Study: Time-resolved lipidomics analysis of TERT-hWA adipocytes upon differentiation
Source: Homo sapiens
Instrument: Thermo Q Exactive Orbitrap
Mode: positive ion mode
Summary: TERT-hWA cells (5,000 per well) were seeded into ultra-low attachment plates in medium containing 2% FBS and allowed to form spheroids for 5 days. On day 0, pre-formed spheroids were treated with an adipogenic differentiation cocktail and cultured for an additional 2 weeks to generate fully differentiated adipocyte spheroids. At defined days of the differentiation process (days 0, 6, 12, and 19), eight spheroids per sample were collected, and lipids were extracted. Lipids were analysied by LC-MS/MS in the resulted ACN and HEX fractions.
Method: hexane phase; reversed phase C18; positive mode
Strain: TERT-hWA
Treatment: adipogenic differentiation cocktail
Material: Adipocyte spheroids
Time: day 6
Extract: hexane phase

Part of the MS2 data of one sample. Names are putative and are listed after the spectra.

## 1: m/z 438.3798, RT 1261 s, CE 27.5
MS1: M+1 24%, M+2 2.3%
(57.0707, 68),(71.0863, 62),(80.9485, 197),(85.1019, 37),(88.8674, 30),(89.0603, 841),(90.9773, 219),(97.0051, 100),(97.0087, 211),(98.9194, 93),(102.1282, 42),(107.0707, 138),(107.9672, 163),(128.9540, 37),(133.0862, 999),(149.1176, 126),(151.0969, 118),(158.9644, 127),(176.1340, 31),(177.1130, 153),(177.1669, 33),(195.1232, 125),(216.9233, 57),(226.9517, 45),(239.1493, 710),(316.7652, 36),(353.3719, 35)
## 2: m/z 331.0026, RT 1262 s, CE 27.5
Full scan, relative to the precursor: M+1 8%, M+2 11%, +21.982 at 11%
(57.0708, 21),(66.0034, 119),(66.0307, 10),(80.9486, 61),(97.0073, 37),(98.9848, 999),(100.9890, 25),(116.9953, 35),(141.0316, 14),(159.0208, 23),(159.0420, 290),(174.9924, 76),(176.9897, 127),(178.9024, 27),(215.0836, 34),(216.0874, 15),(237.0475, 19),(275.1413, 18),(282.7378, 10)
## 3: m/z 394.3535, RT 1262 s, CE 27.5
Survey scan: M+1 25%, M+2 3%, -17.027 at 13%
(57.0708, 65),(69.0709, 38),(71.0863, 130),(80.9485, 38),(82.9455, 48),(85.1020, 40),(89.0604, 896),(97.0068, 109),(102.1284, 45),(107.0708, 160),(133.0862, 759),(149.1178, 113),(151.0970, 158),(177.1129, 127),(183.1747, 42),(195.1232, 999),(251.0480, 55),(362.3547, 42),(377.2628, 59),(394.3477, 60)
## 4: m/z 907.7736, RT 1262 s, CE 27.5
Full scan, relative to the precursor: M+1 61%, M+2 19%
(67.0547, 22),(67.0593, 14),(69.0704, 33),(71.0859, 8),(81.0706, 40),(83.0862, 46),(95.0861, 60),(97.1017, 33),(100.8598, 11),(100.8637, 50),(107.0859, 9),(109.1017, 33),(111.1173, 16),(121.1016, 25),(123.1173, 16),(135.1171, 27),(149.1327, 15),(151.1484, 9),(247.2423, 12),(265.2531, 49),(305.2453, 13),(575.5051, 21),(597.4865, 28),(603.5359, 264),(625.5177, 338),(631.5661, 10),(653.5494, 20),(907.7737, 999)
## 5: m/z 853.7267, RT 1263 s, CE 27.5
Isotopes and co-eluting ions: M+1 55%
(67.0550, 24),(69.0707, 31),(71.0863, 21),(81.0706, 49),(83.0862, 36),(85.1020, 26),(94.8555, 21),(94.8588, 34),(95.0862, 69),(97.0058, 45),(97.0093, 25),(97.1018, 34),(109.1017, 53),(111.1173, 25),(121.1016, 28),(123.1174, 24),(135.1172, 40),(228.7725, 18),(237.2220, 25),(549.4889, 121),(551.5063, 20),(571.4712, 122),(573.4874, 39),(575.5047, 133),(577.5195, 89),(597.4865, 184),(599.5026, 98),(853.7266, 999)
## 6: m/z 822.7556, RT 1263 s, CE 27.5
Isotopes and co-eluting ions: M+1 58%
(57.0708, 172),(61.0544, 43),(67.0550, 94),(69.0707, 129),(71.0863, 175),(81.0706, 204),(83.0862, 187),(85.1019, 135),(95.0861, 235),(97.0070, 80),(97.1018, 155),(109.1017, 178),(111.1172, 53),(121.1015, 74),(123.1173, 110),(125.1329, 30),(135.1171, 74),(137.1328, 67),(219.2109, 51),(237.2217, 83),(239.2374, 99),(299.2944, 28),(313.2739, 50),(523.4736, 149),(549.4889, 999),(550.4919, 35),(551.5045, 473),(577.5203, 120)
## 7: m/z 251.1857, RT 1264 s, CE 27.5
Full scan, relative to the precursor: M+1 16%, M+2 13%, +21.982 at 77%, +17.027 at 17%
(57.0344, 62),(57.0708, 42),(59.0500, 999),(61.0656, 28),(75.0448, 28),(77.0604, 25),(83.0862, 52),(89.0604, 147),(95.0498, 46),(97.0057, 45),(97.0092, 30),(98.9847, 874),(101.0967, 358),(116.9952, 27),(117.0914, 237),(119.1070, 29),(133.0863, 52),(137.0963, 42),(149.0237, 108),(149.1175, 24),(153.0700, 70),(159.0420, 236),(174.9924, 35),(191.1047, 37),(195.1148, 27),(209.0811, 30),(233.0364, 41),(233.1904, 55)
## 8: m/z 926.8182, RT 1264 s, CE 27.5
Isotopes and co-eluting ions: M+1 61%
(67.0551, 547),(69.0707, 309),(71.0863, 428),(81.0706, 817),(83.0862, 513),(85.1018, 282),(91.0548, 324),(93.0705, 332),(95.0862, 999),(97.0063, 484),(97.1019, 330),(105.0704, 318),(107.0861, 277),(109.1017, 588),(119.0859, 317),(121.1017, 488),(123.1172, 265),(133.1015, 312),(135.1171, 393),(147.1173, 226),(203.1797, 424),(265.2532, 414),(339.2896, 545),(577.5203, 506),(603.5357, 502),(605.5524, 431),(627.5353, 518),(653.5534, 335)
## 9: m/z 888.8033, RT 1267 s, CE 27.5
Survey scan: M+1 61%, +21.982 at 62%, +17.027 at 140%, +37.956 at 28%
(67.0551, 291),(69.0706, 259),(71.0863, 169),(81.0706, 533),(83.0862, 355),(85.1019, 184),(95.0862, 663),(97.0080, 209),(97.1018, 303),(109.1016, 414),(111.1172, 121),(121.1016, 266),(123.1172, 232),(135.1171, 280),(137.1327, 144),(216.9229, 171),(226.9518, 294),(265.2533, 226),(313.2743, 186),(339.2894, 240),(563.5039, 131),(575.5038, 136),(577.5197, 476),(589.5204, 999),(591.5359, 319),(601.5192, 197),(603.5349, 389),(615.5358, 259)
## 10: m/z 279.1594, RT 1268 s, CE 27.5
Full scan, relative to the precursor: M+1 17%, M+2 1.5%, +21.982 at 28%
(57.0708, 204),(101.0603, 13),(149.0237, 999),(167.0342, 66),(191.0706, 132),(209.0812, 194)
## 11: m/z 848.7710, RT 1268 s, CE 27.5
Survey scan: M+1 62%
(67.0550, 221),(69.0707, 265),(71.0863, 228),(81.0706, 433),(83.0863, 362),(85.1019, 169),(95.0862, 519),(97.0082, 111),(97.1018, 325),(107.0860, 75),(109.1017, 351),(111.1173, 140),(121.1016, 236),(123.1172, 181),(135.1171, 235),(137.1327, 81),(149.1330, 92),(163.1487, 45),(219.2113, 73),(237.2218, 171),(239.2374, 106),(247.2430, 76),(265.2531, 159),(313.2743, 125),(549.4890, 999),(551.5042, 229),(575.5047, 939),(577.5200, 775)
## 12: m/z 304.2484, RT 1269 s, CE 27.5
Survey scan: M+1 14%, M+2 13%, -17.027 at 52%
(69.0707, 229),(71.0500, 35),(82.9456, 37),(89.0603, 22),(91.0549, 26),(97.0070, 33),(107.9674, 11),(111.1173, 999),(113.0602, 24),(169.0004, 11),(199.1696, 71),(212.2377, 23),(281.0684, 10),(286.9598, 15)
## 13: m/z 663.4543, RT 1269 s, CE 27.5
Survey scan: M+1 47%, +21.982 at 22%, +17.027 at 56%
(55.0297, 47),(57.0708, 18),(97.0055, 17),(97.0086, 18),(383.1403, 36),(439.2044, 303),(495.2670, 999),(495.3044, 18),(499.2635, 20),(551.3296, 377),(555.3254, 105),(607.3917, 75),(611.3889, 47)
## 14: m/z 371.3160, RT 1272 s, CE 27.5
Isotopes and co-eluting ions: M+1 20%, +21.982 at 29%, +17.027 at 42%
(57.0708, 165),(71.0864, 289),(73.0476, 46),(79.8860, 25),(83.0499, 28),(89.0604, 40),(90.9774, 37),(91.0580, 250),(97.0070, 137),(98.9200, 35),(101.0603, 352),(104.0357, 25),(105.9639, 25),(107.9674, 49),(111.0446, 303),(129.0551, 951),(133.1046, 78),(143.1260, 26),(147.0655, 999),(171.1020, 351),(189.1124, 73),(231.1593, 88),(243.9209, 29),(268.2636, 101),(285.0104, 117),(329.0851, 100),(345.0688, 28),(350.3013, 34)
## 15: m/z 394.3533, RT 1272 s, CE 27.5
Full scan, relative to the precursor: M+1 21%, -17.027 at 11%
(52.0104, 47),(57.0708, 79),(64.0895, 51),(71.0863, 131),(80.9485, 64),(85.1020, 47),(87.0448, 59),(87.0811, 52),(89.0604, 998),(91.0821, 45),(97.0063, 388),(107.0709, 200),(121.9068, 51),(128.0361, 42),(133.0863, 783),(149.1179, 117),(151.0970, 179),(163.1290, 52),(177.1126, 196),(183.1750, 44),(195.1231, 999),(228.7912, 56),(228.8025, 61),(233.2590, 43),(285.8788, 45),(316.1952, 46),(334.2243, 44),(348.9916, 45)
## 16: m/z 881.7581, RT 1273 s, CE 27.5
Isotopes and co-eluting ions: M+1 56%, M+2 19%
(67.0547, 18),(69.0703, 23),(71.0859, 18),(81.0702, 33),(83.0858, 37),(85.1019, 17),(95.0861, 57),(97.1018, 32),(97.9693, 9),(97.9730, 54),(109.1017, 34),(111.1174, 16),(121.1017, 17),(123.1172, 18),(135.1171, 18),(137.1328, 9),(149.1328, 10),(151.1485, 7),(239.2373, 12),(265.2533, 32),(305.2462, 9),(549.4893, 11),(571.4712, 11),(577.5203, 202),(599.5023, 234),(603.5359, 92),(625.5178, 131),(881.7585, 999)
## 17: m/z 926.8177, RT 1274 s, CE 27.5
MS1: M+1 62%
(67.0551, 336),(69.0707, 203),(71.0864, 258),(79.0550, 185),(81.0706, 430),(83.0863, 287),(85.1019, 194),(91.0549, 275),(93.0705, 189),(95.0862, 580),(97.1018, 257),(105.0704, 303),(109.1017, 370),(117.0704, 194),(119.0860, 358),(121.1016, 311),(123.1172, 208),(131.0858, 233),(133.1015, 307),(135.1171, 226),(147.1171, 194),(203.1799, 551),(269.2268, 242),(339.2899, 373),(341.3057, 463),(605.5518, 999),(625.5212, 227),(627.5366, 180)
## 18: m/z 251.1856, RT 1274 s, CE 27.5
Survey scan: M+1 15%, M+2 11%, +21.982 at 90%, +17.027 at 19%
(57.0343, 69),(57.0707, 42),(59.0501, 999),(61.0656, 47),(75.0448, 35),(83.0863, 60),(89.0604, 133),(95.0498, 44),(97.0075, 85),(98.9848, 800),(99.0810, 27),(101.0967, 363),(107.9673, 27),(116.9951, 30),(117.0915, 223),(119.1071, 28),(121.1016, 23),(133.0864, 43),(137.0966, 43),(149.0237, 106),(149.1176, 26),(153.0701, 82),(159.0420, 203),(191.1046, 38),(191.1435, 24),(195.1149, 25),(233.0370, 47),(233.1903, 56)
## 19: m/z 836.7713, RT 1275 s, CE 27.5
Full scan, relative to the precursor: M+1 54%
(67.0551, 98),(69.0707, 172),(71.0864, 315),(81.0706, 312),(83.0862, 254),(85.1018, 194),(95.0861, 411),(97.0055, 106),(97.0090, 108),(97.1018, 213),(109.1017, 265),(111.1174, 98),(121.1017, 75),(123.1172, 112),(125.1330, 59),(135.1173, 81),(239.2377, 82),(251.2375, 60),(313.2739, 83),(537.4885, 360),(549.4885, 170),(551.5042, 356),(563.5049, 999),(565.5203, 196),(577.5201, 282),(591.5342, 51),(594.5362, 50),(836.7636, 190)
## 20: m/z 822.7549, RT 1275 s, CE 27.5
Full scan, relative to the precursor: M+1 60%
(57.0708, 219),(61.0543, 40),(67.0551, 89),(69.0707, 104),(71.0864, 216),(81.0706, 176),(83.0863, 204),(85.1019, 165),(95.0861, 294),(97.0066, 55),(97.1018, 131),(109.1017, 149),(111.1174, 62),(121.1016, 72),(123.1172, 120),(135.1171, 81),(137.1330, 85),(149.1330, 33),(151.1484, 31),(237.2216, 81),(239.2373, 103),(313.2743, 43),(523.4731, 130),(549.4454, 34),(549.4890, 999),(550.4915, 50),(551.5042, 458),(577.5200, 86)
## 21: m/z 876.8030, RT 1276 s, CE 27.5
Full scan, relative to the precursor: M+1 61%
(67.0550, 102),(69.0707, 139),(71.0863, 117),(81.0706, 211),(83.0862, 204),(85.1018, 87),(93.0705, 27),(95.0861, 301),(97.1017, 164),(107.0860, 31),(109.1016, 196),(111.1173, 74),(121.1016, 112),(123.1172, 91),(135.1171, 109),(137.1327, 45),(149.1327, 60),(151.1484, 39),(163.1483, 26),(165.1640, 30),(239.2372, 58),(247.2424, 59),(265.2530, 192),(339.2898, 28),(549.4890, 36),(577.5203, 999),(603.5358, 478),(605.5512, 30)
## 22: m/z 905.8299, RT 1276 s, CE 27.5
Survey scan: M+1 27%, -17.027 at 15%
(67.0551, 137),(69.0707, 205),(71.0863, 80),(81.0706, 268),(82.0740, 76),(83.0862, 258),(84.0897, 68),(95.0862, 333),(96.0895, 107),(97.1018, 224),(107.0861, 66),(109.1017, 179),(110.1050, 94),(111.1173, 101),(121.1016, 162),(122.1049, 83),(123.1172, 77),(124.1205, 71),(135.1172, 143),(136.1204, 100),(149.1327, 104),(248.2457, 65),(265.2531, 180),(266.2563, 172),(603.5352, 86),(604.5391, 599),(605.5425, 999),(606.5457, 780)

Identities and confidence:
1 (438.3798): Ion C23H52NO6+, likely [M+NH4]+ of C23H48O6; structure open. Likely class: Organooxygen compounds.
Peak formulas, by exact mass: 57.0707: C4H9+; 71.0863: C5H11+; 107.0707: C4H11O3+; 149.1176: C7H17O3+; 151.0969: C6H15O4+; 195.1232: C8H19O5+; 239.1493: C10H23O6+
Chance of each structure for C23H48O6 [M+NH4]+: 2-[2-[2-[2-(2-tridecoxyethoxy)ethoxy]ethoxy]ethoxy]ethanol, CCCCCCCCCCCCCOCCOCCOCCOCCOCCO, p=0.30; CCCCCCCCCCCC(C)OCCOCCOCCOCCOCCO (in silico), p=0.07; something else, p=0.63
2 (331.0026): Unassigned.
3 (394.3535): Ion C21H48NO5+, likely [M+NH4]+ of C21H44O5; structure open. Likely class: Organooxygen compounds.
Peak formulas, by exact mass: 57.0708: C4H9+; 71.0863: C5H11+; 85.1020: C6H13+; 107.0708: C4H11O3+; 149.1178: C7H17O3+; 151.0970: C6H15O4+; 183.1747: C12H23O+; 195.1232: C8H19O5+
Chance of each structure for C21H44O5 [M+NH4]+: 2-[2-[2-(2-tridecoxyethoxy)ethoxy]ethoxy]ethanol, CCCCCCCCCCCCCOCCOCCOCCOCCO, p=0.13; 2-[2-[2-(2-tridecan-7-yloxyethoxy)ethoxy]ethoxy]ethanol, CCCCCCC(CCCCCC)OCCOCCOCCOCCO, p=0.06; CCCCCCCCCCCC(C)OCCOCCOCCOCCO (in silico), p=0.04; something else, p=0.77
4 (907.7736): [M+Na]+ of C57H104O6. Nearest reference: TG 54:3; the fit is partial.
Peak formulas, by exact mass: 69.0704: C5H9+; 81.0706: C6H9+; 83.0862: C6H11+; 95.0861: C7H11+; 97.1017: C7H13+; 107.0859: C8H11+; 109.1017: C8H13+; 111.1173: C8H15+; 121.1016: C9H13+; 123.1173: C9H15+; 135.1171: C10H15+; 149.1327: C11H17+; 151.1484: C11H19+; 247.2423: C18H31+; 265.2531: C18H33O+; 625.5177: C39H70NaO4+; 907.7737: C57H104NaO6+ precursor
5 (853.7267): Ion C53H98NaO6+, likely [M+Na]+ of C53H98O6; structure open. Likely class: Glycerolipids. Estimated probability 0.94.
Peak formulas, by exact mass: 67.0550: C5H7+; 69.0707: C5H9+; 71.0863: C5H11+; 81.0706: C6H9+; 83.0862: C6H11+; 85.1020: C6H13+; 95.0862: C7H11+; 97.1018: C7H13+; 109.1017: C8H13+; 111.1173: C8H15+; 121.1016: C9H13+; 123.1174: C9H15+; 135.1172: C10H15+; 237.2220: C16H29O+; 551.5063: C35H67O4+; 571.4712: C35H64NaO4+; 573.4874: C35H66NaO4+; 577.5195: C35H70NaO4+; 597.4865: C37H66NaO4+; 599.5026: C37H68NaO4+; 853.7266: C53H98NaO6+ precursor
6 (822.7556): Lipid: TG 48:1 (C51H96O6, [M+NH4]+).
Peak formulas, by exact mass: 57.0708: C4H9+; 67.0550: C5H7+; 69.0707: C5H9+; 71.0863: C5H11+; 81.0706: C6H9+; 83.0862: C6H11+; 85.1019: C6H13+; 95.0861: C7H11+; 97.1018: C7H13+; 109.1017: C8H13+; 111.1172: C8H15+; 121.1015: C9H13+; 123.1173: C9H15+; 135.1171: C10H15+; 137.1328: C10H17+; 219.2109: C16H27+; 237.2217: C16H29O+; 239.2374: C16H31O+; 523.4736: C33H63O4+; 549.4889: C35H65O4+; 551.5045: C35H67O4+; 577.5203: C37H69O4+
7 (251.1857): Ion C12H27O5+, likely [M+H]+ of C12H26O5; structure open. Likely class: Organooxygen compounds.
Peak formulas, by exact mass: 57.0344: C3H5O+; 57.0708: C4H9+; 59.0500: C3H7O+; 83.0862: C6H11+; 89.0604: C4H9O2+; 95.0498: C6H7O+; 101.0967: C6H13O+; 117.0914: C6H13O2+; 133.0863: C6H13O3+; 137.0963: C9H13O+
Chance of each structure for C12H26O5 [M+H]+: Tetrapropylene glycol, CC(O)COC(C)COC(C)COC(C)CO, p=0.31; 1-[2-[2-(2-hydroxypropoxy)propoxy]propoxy]propan-2-ol, CC(O)COCC(C)OCC(C)OCC(C)O, p=0.06; 3-[3-[3-(3-hydroxypropoxy)propoxy]propoxy]propan-1-ol, OCCCOCCCOCCCOCCCO, p=0.05; CC(O)COC(C)COCC(C)OCC(C)O, p=0.03; something else, p=0.55
8 (926.8182): Level 3: TG 56:5 | C59H104O6 | [M+NH4]+. Sum composition; the individual chains are not resolved.
Peak formulas, by exact mass: 67.0551: C5H7+; 69.0707: C5H9+; 71.0863: C5H11+; 81.0706: C6H9+; 83.0862: C6H11+; 85.1018: C6H13+; 91.0548: C7H7+; 93.0705: C7H9+; 95.0862: C7H11+; 97.1019: C7H13+; 105.0704: C8H9+; 107.0861: C8H11+; 109.1017: C8H13+; 119.0859: C9H11+; 121.1017: C9H13+; 123.1172: C9H15+; 133.1015: C10H13+; 135.1171: C10H15+; 147.1173: C11H15+; 203.1797: C15H23+; 265.2532: C18H33O+; 577.5203: C37H69O4+; 603.5357: C39H71O4+; 605.5524: C39H73O4+; 627.5353: C41H71O4+; 653.5534: C43H73O4+
9 (888.8033): [M+NH4]+ of TG 53:3, C56H102O6 (rule-based lipid annotation). Sum composition; the individual chains are not resolved.
Peak formulas, by exact mass: 67.0551: C5H7+; 69.0706: C5H9+; 71.0863: C5H11+; 81.0706: C6H9+; 83.0862: C6H11+; 85.1019: C6H13+; 95.0862: C7H11+; 97.1018: C7H13+; 109.1016: C8H13+; 111.1172: C8H15+; 121.1016: C9H13+; 123.1172: C9H15+; 135.1171: C10H15+; 137.1327: C10H17+; 265.2533: C18H33O+; 313.2743: C19H37O3+; 577.5197: C37H69O4+; 589.5204: C38H69O4+; 591.5359: C38H71O4+; 615.5358: C40H71O4+
10 (279.1594): Ion C16H23O4+, likely [M+H]+ of C16H22O4; structure open. Estimated probability 0.96.
Peak formulas, by exact mass: 57.0708: C4H9+; 149.0237: C8H5O3+; 167.0342: C8H7O4+; 191.0706: C11H11O3+ (loss of C5H12O); 209.0812: C11H13O4+ (loss of C5H10)
Chance of each structure for C16H22O4 [M+H]+: 2-O-pentan-2-yl 1-O-propyl benzene-1,2-dicarboxylate, CCCOC(=O)c1ccccc1C(=O)OC(C)CCC, p=0.06; Dibutyl phthalate, CCCCOC(=O)c1ccccc1C(=O)OCCCC, p=0.04; Diisobutyl phthalate, CC(C)COC(=O)c1ccccc1C(=O)OCC(C)C, p=0.03; something else, p=0.87
11 (848.7710): [M+NH4]+ of TG 50:2, C53H98O6 (rule-based lipid annotation).
Peak formulas, by exact mass: 67.0550: C5H7+; 69.0707: C5H9+; 71.0863: C5H11+; 81.0706: C6H9+; 83.0863: C6H11+; 85.1019: C6H13+; 95.0862: C7H11+; 97.1018: C7H13+; 107.0860: C8H11+; 109.1017: C8H13+; 111.1173: C8H15+; 121.1016: C9H13+; 123.1172: C9H15+; 135.1171: C10H15+; 137.1327: C10H17+; 149.1330: C11H17+; 163.1487: C12H19+; 219.2113: C16H27+; 237.2218: C16H29O+; 239.2374: C16H31O+; 247.2430: C18H31+; 265.2531: C18H33O+; 313.2743: C19H37O3+; 549.4890: C35H65O4+; 551.5042: C35H67O4+; 575.5047: C37H67O4+; 577.5200: C37H69O4+
12 (304.2484): Ion formula C16H34NO4+; adduct and structure open. Likely class: Carboxylic acids and derivatives.
Peak formulas, by exact mass: 69.0707: C5H9+; 111.1173: C8H15+; 199.1696: C12H23O2+
13 (663.4543): Tris(2,4-di-tert-butylphenyl)phosphate, C42H63O4P, [M+H]+, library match (level 2). SMILES CC(C)(C)c1ccc(OP(=O)(Oc2ccc(C(C)(C)C)cc2C(C)(C)C)Oc2ccc(C(C)(C)C)cc2C(C)(C)C)c(C(C)(C)C)c1. Compound class: Organic acids and derivatives / Organic phosphoric acids and derivatives.
Peak formulas, by exact mass: 439.2044: C26H32O4P+; 495.2670: C30H40O4P+; 551.3296: C34H48O4P+; 607.3917: C38H56O4P+ (loss of C4H8)
14 (371.3160): Formula C22H42O4, ion [M+H]+. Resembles Di(2-ethylhexyl) adipate (C(CCCC(=O)OCC(CC)CCCC)C(=O)OCC(CC)CCCC) but not peak for peak; possibly an isomer.
Peak formulas, by exact mass: 57.0708: C4H9+; 71.0864: C5H11+; 101.0603: C5H9O2+; 111.0446: C6H7O2+; 129.0551: C6H9O3+; 147.0655: C6H11O4+
15 (394.3533): Ion C21H48NO5+, likely [M+NH4]+ of C21H44O5; structure open. Likely class: Organooxygen compounds. Estimated probability 0.94.
Peak formulas, by exact mass: 57.0708: C4H9+; 71.0863: C5H11+; 85.1020: C6H13+; 87.0448: C4H7O2+; 87.0811: C5H11O+; 107.0709: C4H11O3+; 149.1179: C7H17O3+; 151.0970: C6H15O4+; 183.1750: C12H23O+; 195.1231: C8H19O5+
Chance of each structure for C21H44O5 [M+NH4]+: 2-[2-[2-(2-tridecoxyethoxy)ethoxy]ethoxy]ethanol, CCCCCCCCCCCCCOCCOCCOCCOCCO, p=0.13; 2-[2-[2-(2-tridecan-7-yloxyethoxy)ethoxy]ethoxy]ethanol, CCCCCCC(CCCCCC)OCCOCCOCCOCCO, p=0.06; CCCCCCCCCCCC(C)OCCOCCOCCOCCO (in silico), p=0.04; something else, p=0.77
16 (881.7581): Ion C55H102NaO6+, likely [M+Na]+ of C55H102O6; structure open. Likely class: Glycerolipids. Estimated probability 0.94.
Peak formulas, by exact mass: 67.0547: C5H7+; 69.0703: C5H9+; 71.0859: C5H11+; 81.0702: C6H9+; 83.0858: C6H11+; 85.1019: C6H13+; 95.0861: C7H11+; 97.1018: C7H13+; 109.1017: C8H13+; 111.1174: C8H15+; 121.1017: C9H13+; 123.1172: C9H15+; 135.1171: C10H15+; 149.1328: C11H17+; 239.2373: C16H31O+; 265.2533: C18H33O+; 571.4712: C35H64NaO4+; 599.5023: C37H68NaO4+; 625.5178: C39H70NaO4+; 881.7585: C55H102NaO6+ precursor
17 (926.8177): triacylglycerol; TG 56:5; C59H104O6; [M+NH4]+.
Peak formulas, by exact mass: 67.0551: C5H7+; 69.0707: C5H9+; 71.0864: C5H11+; 79.0550: C6H7+; 81.0706: C6H9+; 83.0863: C6H11+; 85.1019: C6H13+; 91.0549: C7H7+; 93.0705: C7H9+; 95.0862: C7H11+; 97.1018: C7H13+; 105.0704: C8H9+; 109.1017: C8H13+; 117.0704: C9H9+; 119.0860: C9H11+; 121.1016: C9H13+; 123.1172: C9H15+; 131.0858: C10H11+; 133.1015: C10H13+; 135.1171: C10H15+; 147.1171: C11H15+; 203.1799: C15H23+; 269.2268: C20H29+; 339.2899: C21H39O3+; 341.3057: C21H41O3+; 605.5518: C39H73O4+; 625.5212: C41H69O4+; 627.5366: C41H71O4+
18 (251.1856): Ion C12H27O5+, likely [M+H]+ of C12H26O5; structure open. Likely class: Organooxygen compounds. Estimated probability 0.98.
Peak formulas, by exact mass: 57.0343: C3H5O+; 57.0707: C4H9+; 59.0501: C3H7O+; 61.0656: C3H9O+; 83.0863: C6H11+; 89.0604: C4H9O2+; 95.0498: C6H7O+; 101.0967: C6H13O+; 117.0915: C6H13O2+; 133.0864: C6H13O3+; 137.0966: C9H13O+
Chance of each structure for C12H26O5 [M+H]+: Tetrapropylene glycol, CC(O)COC(C)COC(C)COC(C)CO, p=0.31; 1-[2-[2-(2-hydroxypropoxy)propoxy]propoxy]propan-2-ol, CC(O)COCC(C)OCC(C)OCC(C)O, p=0.06; 3-[3-[3-(3-hydroxypropoxy)propoxy]propoxy]propan-1-ol, OCCCOCCCOCCCOCCCO, p=0.05; CC(O)COC(C)COCC(C)OCC(C)O, p=0.03; something else, p=0.55
19 (836.7713): triacylglycerol; TG 49:1; C52H98O6; [M+NH4]+.
Peak formulas, by exact mass: 67.0551: C5H7+; 69.0707: C5H9+; 71.0864: C5H11+; 81.0706: C6H9+; 83.0862: C6H11+; 85.1018: C6H13+; 95.0861: C7H11+; 97.1018: C7H13+; 109.1017: C8H13+; 111.1174: C8H15+; 121.1017: C9H13+; 123.1172: C9H15+; 125.1330: C9H17+; 135.1173: C10H15+; 239.2377: C16H31O+; 251.2375: C17H31O+; 537.4885: C34H65O4+; 549.4885: C35H65O4+; 551.5042: C35H67O4+; 563.5049: C36H67O4+; 565.5203: C36H69O4+; 577.5201: C37H69O4+
20 (822.7549): [M+NH4]+ of TG 48:1, C51H96O6 (rule-based lipid annotation).
Peak formulas, by exact mass: 57.0708: C4H9+; 67.0551: C5H7+; 69.0707: C5H9+; 71.0864: C5H11+; 81.0706: C6H9+; 83.0863: C6H11+; 85.1019: C6H13+; 95.0861: C7H11+; 97.1018: C7H13+; 109.1017: C8H13+; 111.1174: C8H15+; 121.1016: C9H13+; 123.1172: C9H15+; 135.1171: C10H15+; 137.1330: C10H17+; 237.2216: C16H29O+; 239.2373: C16H31O+; 313.2743: C19H37O3+; 523.4731: C33H63O4+; 549.4890: C35H65O4+; 551.5042: C35H67O4+; 577.5200: C37H69O4+
21 (876.8030): [M+NH4]+ of TG 52:2, C55H102O6 (rule-based lipid annotation).
Peak formulas, by exact mass: 67.0550: C5H7+; 69.0707: C5H9+; 71.0863: C5H11+; 81.0706: C6H9+; 83.0862: C6H11+; 85.1018: C6H13+; 95.0861: C7H11+; 97.1017: C7H13+; 109.1016: C8H13+; 111.1173: C8H15+; 121.1016: C9H13+; 123.1172: C9H15+; 135.1171: C10H15+; 137.1327: C10H17+; 149.1327: C11H17+; 239.2372: C16H31O+; 247.2424: C18H31+; 265.2530: C18H33O+; 577.5203: C37H69O4+; 603.5358: C39H71O4+
22 (905.8299): Ion formula C56H109N2O6+; adduct and structure open. Another ion of the same compound would help confirm this.
Peak formulas, by exact mass: 67.0551: C5H7+; 69.0707: C5H9+; 71.0863: C5H11+; 81.0706: C6H9+; 83.0862: C6H11+; 95.0862: C7H11+; 97.1018: C7H13+; 107.0861: C8H11+; 109.1017: C8H13+; 111.1173: C8H15+; 121.1016: C9H13+; 123.1172: C9H15+; 135.1172: C10H15+; 149.1327: C11H17+; 265.2531: C18H33O+; 603.5352: C34H71N2O6+; 605.5425: C38H71NO4+•
